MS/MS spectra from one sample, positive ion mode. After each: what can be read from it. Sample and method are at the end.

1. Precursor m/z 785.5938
375.2881|70 C24H39O3+
374.2794|72
373.2765|223
359.2905|42
358.2815|221
357.2789|999 C24H37O2+
356.2704|52
355.2622|217 C24H35O2+
337.2545|67 C24H33O+
263.1993|49 C17H27O2+
247.1715|54
235.1663|41
149.1316|56 C11H17+
Result: Ion formula C48H81O8+; adduct and structure open. Class: Steroids and steroid derivatives. Retention 4.2 min.
Candidates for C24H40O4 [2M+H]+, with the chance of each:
- Deoxycholic acid, CC(CCC(=O)O)C1CCC2C3CCC4CC(O)CCC4(C)C3CC(O)C12C: 30%
- ChenoDeoxyCholic acid, CC(CCC(=O)O)C1CCC2C3C(O)CC4CC(O)CCC4(C)C3CCC12C: 13%
- Hyodeoxycholic acid, CC(CCC(=O)O)C1CCC2C3CC(O)C4CC(O)CCC4(C)C3CCC12C: 5%
- CC(CCC(=O)O)C1CCC2C3CCC4CC(O)CCC4(C)C3C(O)CC12C: 4%
- 1beta,3alpha-Dihydroxy-5beta-cholan-24-oic Acid, CC(CCC(=O)O)C1CCC2C3CCC4CC(O)CC(O)C4(C)C3CCC12C: 3%
- none of these: 45%

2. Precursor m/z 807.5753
609.4070|53
608.9191|82
608.4211|69
467.2666|45 C25H39O8+
449.2550|59 C25H37O7+
447.2459|43
434.2964|81
433.2937|174
431.2481|57
416.2865|280
415.2820|999
414.2687|137
413.2657|483
358.2810|77
357.2859|99
Result: Ion formula C48H80NaO8+; adduct and structure open. Class: Steroids and steroid derivatives. Retention 4.2 min.

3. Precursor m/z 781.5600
392.2849|131
391.2841|999 C24H39O4+
374.2783|125
373.2732|752 C24H37O3+
356.2680|100
355.2646|698 C24H35O2+
338.2668|56
337.2517|257 C24H33O+
310.2585|135
309.2587|659 C23H33+
255.1760|77
245.1535|85 C16H21O2+
227.1775|60
215.1765|73
213.1645|60 C16H21+
149.1293|64
146.1046|62
145.1018|266 C11H13+
Result: Ion formula C48H77O8+; adduct and structure open. Class: Steroids and steroid derivatives. Retention 3.9 min.

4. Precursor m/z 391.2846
391.2848|139 C24H39O4+ precursor
374.2775|211
373.2748|734 C24H37O3+ loss of H2O
356.2665|257
355.2645|999 C24H35O2+ loss of 2 H2O
338.2550|57
337.2528|209 C24H33O+ loss of 3 H2O
310.2618|142
309.2586|664 C23H33+ loss of CH6O4
245.1533|44 C16H21O2+ loss of C8H18O2
215.1788|68 C16H23+ loss of C8H16O4
159.1170|47
149.1331|44 C11H17+
147.1158|43
145.1013|129 C11H13+
Result: 12-Ketolithocholic acid, C24H38O4, [M+H]+, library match (level 2). SMILES CC(CCC(=O)O)C1CCC2C3CCC4CC(O)CCC4(C)C3CC(=O)C12C. (Lipids and lipid-like molecules > Steroids and steroid derivatives). Retention 3.9 min.

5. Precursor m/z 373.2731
373.2726|378 C24H37O3+ precursor
357.2631|61
356.2635|362
355.2634|999 C24H35O2+ loss of H2O
353.2436|52
338.2526|81
337.2491|155
309.2342|63
304.2326|49
247.1684|64 C16H23O2+ loss of C8H14O
241.1925|55
213.1622|136 C16H21+ loss of C8H16O3
172.1210|63
158.1113|60
155.0182|48
145.1043|63
119.0874|56
81.0703|60 C6H9+
Result: Ion formula C24H37O3+; adduct and structure open. Retention 4.0 min.

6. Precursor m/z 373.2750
373.2759|999 C24H37O3+ precursor
355.2645|180 C24H35O2+ loss of H2O
353.1951|27
343.3308|28
338.2578|36 C24H34O+•
337.2520|44 C24H33O+ loss of 2 H2O
333.1973|28
319.9016|26
319.2408|44 C24H31+ loss of 3 H2O
307.0465|27
248.0495|27
221.1682|40
185.1312|25 C14H17+ loss of C10H20O3
173.1380|31
145.1010|40 C11H13+
109.0647|212 C7H9O+
105.0684|27
97.0651|141 C6H9O+
Result: Ion formula C24H37O3+; adduct and structure open. Class: Steroids and steroid derivatives. Retention 4.9 min.

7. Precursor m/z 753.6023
361.3087|57 C24H41O2+
360.3006|243
359.2958|999 C24H39O2+
342.2940|45
341.2841|175 C24H37O+
323.2762|61
205.1944|47 C15H25+
195.1415|46
177.1690|52
163.1470|54 C12H19+
149.1308|146
135.1167|73 C10H15+
Result: Ion formula C48H81O6+; adduct and structure open. Class: Steroids and steroid derivatives. Retention 5.2 min.

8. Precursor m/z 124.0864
124.0872|999 C6H10N3+ precursor
84.0555|12 C3H6N3+ loss of C3H4
83.0607|44 C4H7N2+ loss of C2H3N
80.0469|18
Result: Ion formula C6H10N3+; adduct and structure open. Retention 8.7 min.
